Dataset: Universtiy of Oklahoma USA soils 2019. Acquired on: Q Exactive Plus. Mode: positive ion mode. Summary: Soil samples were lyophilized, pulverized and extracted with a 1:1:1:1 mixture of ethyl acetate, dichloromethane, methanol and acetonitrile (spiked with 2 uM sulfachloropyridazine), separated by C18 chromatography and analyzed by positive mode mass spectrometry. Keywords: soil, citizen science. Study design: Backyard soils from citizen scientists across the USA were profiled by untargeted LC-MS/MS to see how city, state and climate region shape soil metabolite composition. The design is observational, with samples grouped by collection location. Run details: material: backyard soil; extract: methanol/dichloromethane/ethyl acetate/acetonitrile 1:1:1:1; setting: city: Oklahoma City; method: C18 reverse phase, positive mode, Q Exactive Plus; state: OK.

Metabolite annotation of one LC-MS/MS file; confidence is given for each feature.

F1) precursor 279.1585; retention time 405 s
VERY STRONG [> 70 %]:
149.0232 [C8H5O3+] 91.0546 [C7H7+]
MEDIUM [10–30 %]:
57.0706 [C4H9+]
WEAK [≤ 10 %]:
80.9484
What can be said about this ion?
C16H23O4+; most likely C16H22O4 as [M+H]+. No structure assigned.
Structure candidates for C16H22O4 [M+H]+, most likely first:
Dibutyl phthalate, CCCCOC(=O)c1ccccc1C(=O)OCCCC (0.14)
Diisobutyl phthalate, CC(C)COC(=O)c1ccccc1C(=O)OCC(C)C (0.07)
none of these (0.79)

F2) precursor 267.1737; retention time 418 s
VERY STRONG [> 70 %]:
267.1739 [precursor] 225.1270 [C16H17O+ loss of C3H6]
MEDIUM [10–30 %]:
224.1193 [C16H16O+•] 209.0956 [C15H13O+ loss of C4H10] 207.1168 [C16H15+ loss of C3H8O] 197.1328 [C15H17+ loss of C4H6O] 155.0855 [C12H11+]
WEAK [≤ 10 %]:
210.1031 197.0961 [C14H13O+ loss of C5H10] 183.0804 [C13H11O+ loss of C6H12]
Annotation?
Composition C19H23O+; not identified further.

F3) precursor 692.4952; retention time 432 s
VERY STRONG [> 70 %]:
89.0601 [C4H9O2+]
STRONG [30–70 %]:
133.0858 [C6H13O3+] 121.0650 [C8H9O+] 71.0861 [C5H11+]
MEDIUM [10–30 %]:
605.3922 305.2478 [C20H33O2+] 235.1687 191.1426 177.1117 [C8H17O4+] 147.0801 [C10H11O+]
What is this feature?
Level 3: related to the [M+NH4]+ ion of Nonoxynol-9, CCCCCCCCCc1ccc(OCCOCCOCCOCCOCCOCCOCCOCCOCCO)cc1, with +C3H6O (+58.0419 Da). So [M+NH4]+ of C36H66O11. The scaffold is a hypothesis.

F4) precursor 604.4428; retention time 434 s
VERY STRONG [> 70 %]:
89.0601
STRONG [30–70 %]:
517.3367 [C27H49O9+ loss of C5H13N] 235.1688 [C15H23O2+] 133.0859 121.0648 [C8H9O+] 71.0861 [C5H11+]
MEDIUM [10–30 %]:
191.1425 [C13H19O+] 177.1118 147.0804 [C10H11O+] 91.0547 [C7H7+]
Identity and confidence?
C32H62NO9+; most likely C32H58O9 as [M+NH4]+. No structure assigned.
Structure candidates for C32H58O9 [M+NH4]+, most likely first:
CCC(C)(C)c1ccc(OCCOCCOCCOCCOCCOCCOCCOCCO)c(C(C)(C)CC)c1 (in silico) (0.18)
none of these (0.82)

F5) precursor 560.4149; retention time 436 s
VERY STRONG [> 70 %]:
473.3095 [C25H45O8+ loss of C5H13N] 89.0602
STRONG [30–70 %]:
133.0860 121.0649 [C8H9O+] 71.0863 [C5H11+]
MEDIUM [10–30 %]:
403.2325 [C20H35O8+] 235.1692 [C15H23O2+] 191.1429 [C13H19O+] 165.0912 [C10H13O2+] 147.0803 [C10H11O+]
Best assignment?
C30H58NO8+; most likely C30H54O8 as [M+NH4]+. No structure assigned.
Structure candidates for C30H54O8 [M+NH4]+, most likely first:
CCC(C)(C)c1ccc(OCCOCCOCCOCCOCCOCCOCCO)c(C(C)(C)CC)c1 (in silico) (0.18)
none of these (0.82)

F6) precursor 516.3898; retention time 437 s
VERY STRONG [> 70 %]:
429.2838 [C23H41O7+ loss of C5H13N]
STRONG [30–70 %]:
359.2064 [C18H31O7+] 121.0647 [C8H9O+] 89.0601
MEDIUM [10–30 %]:
133.0860 71.0862 [C5H11+]
WEAK [≤ 10 %]:
235.1688 [C15H23O2+] 165.0912 [C10H13O2+] 147.0808 [C10H11O+] 93.0702 [C7H9+]
Which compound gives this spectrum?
Composition C28H54NO7+; not identified further.

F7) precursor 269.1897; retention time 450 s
VERY STRONG [> 70 %]:
269.1899 [precursor]
STRONG [30–70 %]:
209.1325 [C16H17+ loss of C3H8O]
MEDIUM [10–30 %]:
241.0679 183.1168 [C14H15+ loss of C5H10O] 181.1006 [C14H13+ loss of C5H12O] 131.0857 [C10H11+] 81.0703 [C6H9+]
WEAK [≤ 10 %]:
241.1011 213.0361 167.0855 [C13H11+]
Identity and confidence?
Composition C19H25O+; not identified further.

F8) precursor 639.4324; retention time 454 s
VERY STRONG [> 70 %]:
100.1124 [C6H14N+]
MEDIUM [10–30 %]:
639.4333 [precursor] 611.4362 [C32H59N4O7+ loss of CO] 327.2272 [C17H31N2O4+] 86.0968 [C5H12N+] 72.0813 [C4H10N+]
WEAK [≤ 10 %]:
458.3196 299.2319 228.1589 [C12H22NO3+] 58.0658 [C3H8N+]
Which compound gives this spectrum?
C33H59N4O8+; most likely C33H58N4O8 as [M+H]+. No structure assigned.
Structure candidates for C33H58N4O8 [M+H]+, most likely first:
Sporidesmolide-I, CC(C)CC1N=C(O)C(C(C)C)N=C(O)C(C(C)C)OC(=O)C(CC(C)C)N(C)C(=O)C(C(C)C)N=C(O)C(C(C)C)OC1=O (0.30)
CC(C)CC1NC(=O)C(C(C)C)NC(=O)CC(C)COC(=O)C(CC(C)C)N(C)C(=O)C(C(C)C)NC(=O)C(C(C)C)OC1=O (0.15)
none of these (0.55)

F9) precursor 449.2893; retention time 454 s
VERY STRONG [> 70 %]:
177.0545 [C10H9O3+]
STRONG [30–70 %]:
145.0282 [C9H5O2+]
MEDIUM [10–30 %]:
117.0336 [C8H5O+]
WEAK [≤ 10 %]:
186.0539 149.0596 [C9H9O2+] 89.0387
Identity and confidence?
C26H41O6+; most likely C26H40O6 as [M+H]+. No structure assigned. Likely class: Cinnamic acids and derivatives.
Structure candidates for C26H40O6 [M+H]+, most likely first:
16-feruloyloxypalmitic acid, COc1cc(C=CC(=O)OCCCCCCCCCCCCCCCC(=O)O)ccc1O (0.48)
COC(=O)CCCCCCCCCCCCCCOC(=O)C=Cc1ccc(O)c(OC)c1 (in silico) (0.03)
none of these (0.49)

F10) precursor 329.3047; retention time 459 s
VERY STRONG [> 70 %]:
83.0860 [C6H11+] 71.0861 [C5H11+] 57.0706 [C4H9+]
STRONG [30–70 %]:
187.1113 107.0857 [C8H11+] 95.0859 [C7H11+] 81.0703 [C6H9+] 69.0705 [C5H9+] 55.0551 [C4H7+]
MEDIUM [10–30 %]:
85.1018 [C6H13+]
Which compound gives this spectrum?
C20H41O3+; most likely C20H40O3 as [M+H]+. No structure assigned.
Structure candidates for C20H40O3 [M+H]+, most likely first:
ethyl 9-hydroxyoctadecanoate, CCCCCCCCCC(O)CCCCCCCC(=O)OCC (0.07)
ethyl 10-hydroxyoctadecanoate, CCCCCCCCC(O)CCCCCCCCC(=O)OCC (0.07)
ethyl 12-hydroxyoctadecanoate, CCCCCCC(O)CCCCCCCCCCC(=O)OCC (0.05)
3-hydroxyeicosanoate, CCCCCCCCCCCCCCCCCC(O)CC(=O)O (0.03)
none of these (0.78)

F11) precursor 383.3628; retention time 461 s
VERY STRONG [> 70 %]:
383.3624 [precursor] 145.1335 [C7H17N2O+]
STRONG [30–70 %]:
355.3685 [C22H47N2O+ loss of CO] 100.1124 [C6H14N+] 83.0860 [C6H11+]
MEDIUM [10–30 %]:
128.1071 [C7H14NO+] 117.1386 [C6H17N2+] 57.0706 [C4H9+] 55.0550 [C4H7+]
WEAK [≤ 10 %]:
69.0705 [C5H9+]
Best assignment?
C23H47N2O2+; most likely C23H46N2O2 as [M+H]+. No structure assigned.

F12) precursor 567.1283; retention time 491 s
VERY STRONG [> 70 %]:
567.1277 [precursor]
MEDIUM [10–30 %]:
535.1038 [C31H19O9+ loss of CH4O] 521.0852 [C30H17O9+ loss of C2H6O]
WEAK [≤ 10 %]:
549.1196 [C32H21O9+ loss of H2O] 520.0792 [C30H16O9+•] 507.1068 [C30H19O8+ loss of C2H4O2] 503.0772 491.0741 447.0879 [C28H15O6+] 135.0440 [C8H7O2+]
Which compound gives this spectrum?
C32H23O10+; most likely C32H22O10 as [M+H]+. No structure assigned.
Structure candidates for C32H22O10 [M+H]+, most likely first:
Floribundone 1, COc1cc2c(c(O)c1-c1c(OC)cc(O)c3c1C(=O)c1cc(C)cc(O)c1C3=O)C(=O)c1c(O)cc(C)cc1C2=O (0.06)
7,7'-Biphyscion, COc1cc2c(c(O)c1-c1c(OC)cc3c(c1O)C(=O)c1c(O)cc(C)cc1C3=O)C(=O)c1c(O)cc(C)cc1C2=O (0.05)
none of these (0.89)

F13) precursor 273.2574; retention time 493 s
VERY STRONG [> 70 %]:
273.2546 163.1480 [C12H19+]
STRONG [30–70 %]:
149.1326 [C11H17+] 109.1013 [C8H13+] 107.0858 [C8H11+] 95.0858 [C7H11+] 93.0700 [C7H9+] 81.0703 [C6H9+] 70.0850 69.0704 [C5H9+]
Which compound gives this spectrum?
Composition C20H33+; not identified further.

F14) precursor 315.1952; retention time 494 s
VERY STRONG [> 70 %]:
315.1944 [precursor] 187.1118 [C13H15O+]
MEDIUM [10–30 %]:
203.1272 173.1326 [C13H17+] 159.1169 [C12H15+] 139.1117 [C9H15O+] 133.1009 [C10H13+] 131.0854 [C10H11+] 117.0701 [C9H9+] 69.0705 [C5H9+]
Best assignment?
Composition C20H27O3+; not identified further.

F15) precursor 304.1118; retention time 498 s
VERY STRONG [> 70 %]:
304.1116 [precursor]
MEDIUM [10–30 %]:
94.0655 [C6H8N+]
WEAK [≤ 10 %]:
113.0598 [C6H9O2+] 95.0858 91.0545 [C7H7+] 81.0703 [C6H9+] 57.0707
What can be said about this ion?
Best ion formula, uncertain: C15H18N3O2S+.

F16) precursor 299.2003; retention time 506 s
VERY STRONG [> 70 %]:
253.1949 [C19H25+ loss of CH2O2]
STRONG [30–70 %]:
299.2014 [precursor] 211.1480 [C16H19+ loss of C4H8O2] 155.0854 [C12H11+] 145.1012 [C11H13+]
MEDIUM [10–30 %]:
197.1321 [C15H17+] 159.1165 [C12H15+] 133.1011 [C10H13+] 117.0698 [C9H9+] 81.0702 [C6H9+]
Best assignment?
Composition C20H27O2+; not identified further. Likely class: Prenol lipids.

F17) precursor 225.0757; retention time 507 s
VERY STRONG [> 70 %]:
207.0650 [C11H11O4+ loss of H2O]
STRONG [30–70 %]:
175.0389 [C10H7O3+ loss of CH6O2] 147.0439 [C9H7O2+ coumaroyl acylium] 119.0493 [C8H7O+] 91.0547 [C7H7+ benzyl/tropylium]
MEDIUM [10–30 %]:
192.0415 [C10H8O4+•]
WEAK [≤ 10 %]:
179.0702 [C10H11O3+ loss of CH2O2] 164.0469 149.0229 [C8H5O3+ loss of C3H8O2] 118.0416
Annotation?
C11H12O5, seen as [M+H]+. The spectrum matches Sinapic acid, C(=Cc1cc(OC)c(O)c(OC)c1)C(=O)O (MSI level 2).

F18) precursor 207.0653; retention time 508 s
VERY STRONG [> 70 %]:
207.0651 [precursor] 175.0389 [C10H7O3+ loss of CH4O] 147.0439 [C9H7O2+ loss of C2H4O2] 119.0493 [C8H7O+ loss of C3H4O3] 91.0546 [C7H7+]
STRONG [30–70 %]:
192.0415 [C10H8O4+•]
MEDIUM [10–30 %]:
165.1135 149.0233 [C8H5O3+ loss of C3H6O] 148.0869 115.9643
Which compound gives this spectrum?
Composition C11H11O4+; not identified further. Co-elutes with F17, which gives this ion as a fragment: possibly formed in the source.

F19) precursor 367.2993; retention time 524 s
VERY STRONG [> 70 %]:
367.2990 [precursor]
STRONG [30–70 %]:
95.0859 [C7H11+]
MEDIUM [10–30 %]:
147.1161 [C11H15+] 133.1010 [C10H13+] 119.0858 [C9H11+] 109.1012 [C8H13+] 107.0856 [C8H11+] 105.0700 [C8H9+] 93.0702 [C7H9+] 81.0703 [C6H9+]
Annotation?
Composition C26H39O+; not identified further.

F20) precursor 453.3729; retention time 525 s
VERY STRONG [> 70 %]:
421.3456 [C30H45O+ loss of CH4O]
STRONG [30–70 %]:
453.3727 [precursor] 161.1322 [C12H17+] 119.0857 [C9H11+] 109.1012 [C8H13+] 107.0857 [C8H11+] 95.0859 [C7H11+]
MEDIUM [10–30 %]:
135.1168 [C10H15+] 121.1012 [C9H13+] 81.0704 [C6H9+]
Which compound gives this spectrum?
Composition C31H49O2+; not identified further.

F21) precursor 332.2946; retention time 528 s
VERY STRONG [> 70 %]:
332.2942 [precursor] 94.0655 [C6H8N+]
WEAK [≤ 10 %]:
95.0495 91.0546 [C7H7+] 57.0706
What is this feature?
C22H38NO+; most likely C22H37NO as [M+H]+. No structure assigned.
Structure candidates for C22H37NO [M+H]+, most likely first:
N-phenylhexadecanamide, CCCCCCCCCCCCCCCC(=O)Nc1ccccc1 (0.48)
none of these (0.52)

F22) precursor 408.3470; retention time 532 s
VERY STRONG [> 70 %]:
408.3465 [precursor]
MEDIUM [10–30 %]:
109.1014 [C8H13+] 108.0444 [C6H6NO+] 95.0858 [C7H11+] 81.0704 [C6H9+] 69.0704 [C5H9+] 67.0549 [C5H7+] 57.0706 [C4H9+] 55.0549 [C4H7+]
WEAK [≤ 10 %]:
71.0862 [C5H11+]
Annotation?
Best ion formula, uncertain: C25H46NO3+.

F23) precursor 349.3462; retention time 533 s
VERY STRONG [> 70 %]:
349.3458 [precursor]
STRONG [30–70 %]:
97.1015 [C7H13+] 95.0859 [C7H11+] 83.0860 [C6H11+] 81.0704 [C6H9+] 69.0705 [C5H9+] 55.0550 [C4H7+]
MEDIUM [10–30 %]:
331.3352 [C24H43+ loss of H2O] 109.1014 [C8H13+] 67.0548 [C5H7+]
What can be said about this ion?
Composition C24H45O+; not identified further.

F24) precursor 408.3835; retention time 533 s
VERY STRONG [> 70 %]:
95.0859 [C7H11+] 81.0704 [C6H9+] 71.0861 [C5H11+] 69.0704 [C5H9+] 67.0549 [C5H7+] 57.0706 [C4H9+]
STRONG [30–70 %]:
349.3456 [C24H45O+ loss of C2H5NO] 109.1013 [C8H13+] 83.0859 [C6H11+] 55.0550 [C4H7+]
What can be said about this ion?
Level 4: C26H50NO2+.

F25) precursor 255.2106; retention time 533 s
VERY STRONG [> 70 %]:
173.1325 [C13H17+ loss of C6H10]
STRONG [30–70 %]:
131.0855 [C10H11+]
MEDIUM [10–30 %]:
255.2097 [precursor] 185.1324 [C14H17+ loss of C5H10] 143.0852 [C11H11+]
WEAK [≤ 10 %]:
159.1168 [C12H15+ loss of C7H12] 81.0704 [C6H9+] 69.0704 [C5H9+] 57.0705 [C4H9+] 55.0549 [C4H7+]
Best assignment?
Composition C19H27+; not identified further.
Structure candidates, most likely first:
18-Norabieta-8,11,13-trien-4-ol, CC(C)c1ccc2c(c1)CCC1C(C)(O)CCCC21C as [M+H-H2O]+ (0.31)
C=C1CCCC2(C)c3ccc(C(C)C)cc3CCC12 as [M+H]+ (0.17)
CC1=CCC2(C)c3ccc(C(C)C)cc3CCC2C1 as [M+H]+ (0.04)
none of these (0.48)

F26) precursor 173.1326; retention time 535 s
VERY STRONG [> 70 %]:
173.1324 [precursor] 131.0856 [C10H11+ loss of C3H6]
MEDIUM [10–30 %]:
91.0547 [C7H7+ loss of C6H10]
WEAK [≤ 10 %]:
129.0701
What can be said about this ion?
Composition C13H17+; not identified further.

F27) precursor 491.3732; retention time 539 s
VERY STRONG [> 70 %]:
177.0545 [C10H9O3+]
STRONG [30–70 %]:
145.0282 [C9H5O2+]
MEDIUM [10–30 %]:
117.0338 [C8H5O+]
WEAK [≤ 10 %]:
186.0546 149.0594 [C9H9O2+] 89.0389 [C7H5+]
Annotation?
Composition C30H51O5+; not identified further. Likely class: Cinnamic acids and derivatives.

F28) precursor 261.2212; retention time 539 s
VERY STRONG [> 70 %]:
261.2209 [precursor]
STRONG [30–70 %]:
243.2102 [C18H27+ loss of H2O] 203.1792 [C15H23+ loss of C3H6O] 107.0859 [C8H11+] 95.0859 [C7H11+] 81.0703 [C6H9+]
MEDIUM [10–30 %]:
147.1167 [C11H15+] 121.1013 [C9H13+] 105.0700 [C8H9+] 93.0702 [C7H9+]
Which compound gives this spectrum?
Composition C18H29O+; not identified further.

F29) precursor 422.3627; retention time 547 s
VERY STRONG [> 70 %]:
422.3623 [precursor]
MEDIUM [10–30 %]:
108.0447 [C6H6NO+] 81.0705 [C6H9+]
WEAK [≤ 10 %]:
306.2787 [C20H36NO+] 109.1014 [C8H13+] 99.0807 [C6H11O+] 95.0859 [C7H11+] 69.0704 [C5H9+] 67.0548 [C5H7+] 55.0549 [C4H7+]
Which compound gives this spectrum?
Composition C26H48NO3+; not identified further.

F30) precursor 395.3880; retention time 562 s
VERY STRONG [> 70 %]:
71.0862 [C5H11+] 69.0705 [C5H9+] 57.0706 [C4H9+]
STRONG [30–70 %]:
135.1171 [C10H15+] 97.1015 [C7H13+] 95.0859 [C7H11+] 83.0860 [C6H11+] 81.0704 [C6H9+] 67.0549 [C5H7+] 55.0550 [C4H7+]
What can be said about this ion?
Composition C26H51O2+; not identified further.

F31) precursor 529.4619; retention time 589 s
VERY STRONG [> 70 %]:
163.1480 [C12H19+] 95.0859 [C7H11+] 81.0704 [C6H9+]
STRONG [30–70 %]:
529.4625 [precursor] 149.1326 [C11H17+] 121.1012 [C9H13+] 109.1014 [C8H13+] 107.0859 [C8H11+] 67.0549 [C5H7+]
MEDIUM [10–30 %]:
93.0703 [C7H9+]
Identity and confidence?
Composition C35H61O3+; not identified further.

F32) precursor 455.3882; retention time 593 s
VERY STRONG [> 70 %]:
215.1792 [C16H23+] 121.1012 [C9H13+] 95.0859 [C7H11+] 81.0704 [C6H9+]
STRONG [30–70 %]:
405.3510 [C30H45+ loss of CH6O2] 243.2105 [C18H27+] 177.1636 [C13H21+] 119.0856 [C9H11+] 109.1013 [C8H13+] 107.0858 [C8H11+]
Which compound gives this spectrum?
Composition C31H51O2+; not identified further. Likely class: Prenol lipids.

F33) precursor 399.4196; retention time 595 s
VERY STRONG [> 70 %]:
97.1015 [C7H13+] 83.0860 [C6H11+] 69.0705 [C5H9+] 57.0706 [C4H9+]
STRONG [30–70 %]:
111.1172 [C8H15+] 85.1017 [C6H13+] 71.0860 [C5H11+] 55.0549 [C4H7+]
MEDIUM [10–30 %]:
125.1325 [C9H17+]
WEAK [≤ 10 %]:
369.7669
Which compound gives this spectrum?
C26H55O2+; most likely C26H54O2 as [M+H]+. No structure assigned.
Structure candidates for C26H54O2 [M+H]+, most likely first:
hexacosane-1,14-diol, CCCCCCCCCCCCC(O)CCCCCCCCCCCCCO (0.07)
hexacosane-1,13-diol, CCCCCCCCCCCCCC(O)CCCCCCCCCCCCO (0.06)
hexacosane-1,7-diol, CCCCCCCCCCCCCCCCCCCC(O)CCCCCCO (0.05)
1,26-Hexacosanediol, OCCCCCCCCCCCCCCCCCCCCCCCCCCO (0.04)
hexacosane-1,10-diol, CCCCCCCCCCCCCCCCC(O)CCCCCCCCCO (0.04)
none of these (0.74)

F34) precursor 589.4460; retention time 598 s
VERY STRONG [> 70 %]:
177.0546 [C10H9O3+]
STRONG [30–70 %]:
145.0284 [C9H5O2+]
MEDIUM [10–30 %]:
117.0337 [C8H5O+]
WEAK [≤ 10 %]:
589.4500 [precursor] 186.0553 149.0597 [C9H9O2+] 89.0389 [C7H5+]
Annotation?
Composition C36H61O6+; not identified further. Likely class: Cinnamic acids and derivatives.
